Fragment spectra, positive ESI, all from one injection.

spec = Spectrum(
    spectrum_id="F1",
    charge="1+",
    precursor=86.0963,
    msms=[(86.0963,100,"C5H12N+ (precursor)"),(69.0697,12,"C5H9+"),(69.0333,2),(58.0649,1,"C3H8N+"),(57.0571,1),(44.0494,23,"C2H6N+"),(43.0541,6,"C3H7+"),(42.0337,1,"C2H4N+"),(41.0385,8,"C3H5+")]
)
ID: Ion formula C5H12N+; adduct and structure open. RT 15.7 min. CE 50.

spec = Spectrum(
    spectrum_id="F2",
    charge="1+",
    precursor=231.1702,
    msms=[(191.8646,2),(86.0963,77,"C5H12N+"),(84.0806,3,"C5H10N+"),(72.0807,100,"C4H10N+"),(70.0651,4,"C4H8N+"),(69.0696,9),(55.0541,17,"C4H7+")]
)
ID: Putatively ValylIsoleucine (C11H22N2O3, [M+H]+): CCC(C)C(NC(=O)C(N)C(C)C)C(=O)O Stereochemistry is not determined. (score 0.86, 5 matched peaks). RT 15.7 min. CE 50.

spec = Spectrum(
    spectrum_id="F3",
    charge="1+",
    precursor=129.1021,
    msms=[(129.1022,19,"C6H13N2O+ (precursor)"),(108.1283,5),(84.0806,100,"C5H10N+"),(84.0444,8,"C4H6NO+"),(83.0686,9),(74.0767,4),(54.0298,5)]
)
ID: Ion formula C6H13N2O+; adduct and structure open. Possibly formed in the source. RT 15.7 min. CE 50.

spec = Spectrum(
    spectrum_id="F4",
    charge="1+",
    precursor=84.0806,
    msms=[(84.0806,100,"C5H10N+ (precursor)"),(56.0494,19,"C3H6N+"),(42.0336,1,"C2H4N+")]
)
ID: Ion formula C5H10N+; adduct and structure open. Possibly formed in the source. RT 15.7 min. CE 50.

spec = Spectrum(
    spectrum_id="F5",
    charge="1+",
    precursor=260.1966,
    msms=[(243.1701,3,"C12H23N2O3+"),(147.1128,5,"C6H15N2O2+"),(130.0865,5,"C6H12NO2+"),(129.1022,6,"C6H13N2O+"),(125.1092,1),(86.0964,7,"C5H12N+"),(84.0806,100,"C5H10N+"),(56.0494,3,"C3H6N+")]
)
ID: [M+H]+ of H-Lys-Leu-OH (C12H25N3O3); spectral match. O=C(O)C(CC(C)C)NC(=O)C(N)CCCCN No standard was run, so an isomer is possible. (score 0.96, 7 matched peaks). RT 15.7 min. CE 50.

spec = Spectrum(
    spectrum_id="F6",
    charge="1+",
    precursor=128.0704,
    msms=[(128.0706,28,"C6H10NO2+ (precursor)"),(100.0755,10,"C5H10NO+"),(82.0650,100,"C5H8N+"),(70.0651,9,"C4H8N+"),(55.0541,31,"C4H7+"),(41.0173,4)]
)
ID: Ion formula C6H10NO2+; adduct and structure open. RT 15.7 min. CE 50.
Structure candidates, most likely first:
O=C(O)C1=NCCCC1 as [M+H]+ (0.31)
Isoguvacine, O=C(O)C1=CCNCC1 as [M+H]+ (0.07)
O=C(O)C1CCC(O)CN1 as [M+H-H2O]+ (0.04)
4-Methylene-proline, C=C1CNC(C(=O)O)C1 as [M+H]+ (0.04)
other (0.54)

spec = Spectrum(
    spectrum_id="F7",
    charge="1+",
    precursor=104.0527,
    msms=[(87.1000,4),(87.0439,7),(86.0598,4),(74.0605,4),(66.0087,4),(61.0106,59,"C2H5S+"),(58.0652,12,"C3H8N+"),(57.0334,7),(56.0494,100,"C3H6N+")]
)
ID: Ion formula C4H10NS+; adduct and structure open. Possibly formed in the source. RT 15.7 min. CE 50.

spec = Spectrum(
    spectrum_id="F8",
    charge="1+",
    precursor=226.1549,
    msms=[(226.1539,23,"C11H20N3O2+ (precursor)"),(209.1282,100,"C11H17N2O2+"),(191.7887,26),(175.0564,24),(159.9885,22),(125.0714,82,"C6H9N2O+"),(101.9955,21),(90.9941,21),(85.9401,22),(84.0807,44,"C5H10N+"),(84.0441,25,"C4H6NO+"),(70.0650,96,"C4H8N+")]
)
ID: Ion formula C11H20N3O2+; adduct and structure open. RT 15.7 min. CE 50.

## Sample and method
MS platform: Thermo Orbitrap Exploris 240
Run type: pooled QC
Sample: material: Bacterial cells
Dataset: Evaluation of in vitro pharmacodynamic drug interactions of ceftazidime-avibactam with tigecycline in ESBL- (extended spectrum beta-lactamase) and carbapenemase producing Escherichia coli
